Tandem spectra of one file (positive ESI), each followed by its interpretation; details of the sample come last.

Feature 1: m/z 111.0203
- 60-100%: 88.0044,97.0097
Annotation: Unknown. It comes off at 930 s.

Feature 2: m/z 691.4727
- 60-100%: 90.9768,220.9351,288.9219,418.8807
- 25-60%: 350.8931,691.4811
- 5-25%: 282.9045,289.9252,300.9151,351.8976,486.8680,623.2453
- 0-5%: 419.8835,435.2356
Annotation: No annotation. It comes off at 929 s.

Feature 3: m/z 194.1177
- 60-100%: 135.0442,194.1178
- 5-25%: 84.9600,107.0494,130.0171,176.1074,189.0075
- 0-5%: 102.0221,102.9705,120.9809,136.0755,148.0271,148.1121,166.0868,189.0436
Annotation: Composition C11H16NO2+; not identified further. Estimated probability 1.00. It comes off at 930 s.
Fragment ions: m/z 194.1178 C11H16NO2+ (precursor); m/z 176.1074 C11H14NO+ (loss of H2O); m/z 166.0868 C9H12NO2+ (loss of C2H4); m/z 148.1121 C10H14N+ (loss of CH2O2); m/z 136.0755 C8H10NO+ (loss of C3H6O); m/z 135.0442 C8H7O2+ (loss of C3H9N); m/z 107.0494 C7H7O+ (loss of C4H9NO)

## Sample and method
Organism or sample type: Solanum lycopersicum
Acquired on: Q Exactive
Run details: extract: methanol-water (1:1); method: Scherzo column, positive ESI, Q Exactive; material: Locular Tissue
Title: Tomato Endophyte Positive Mode
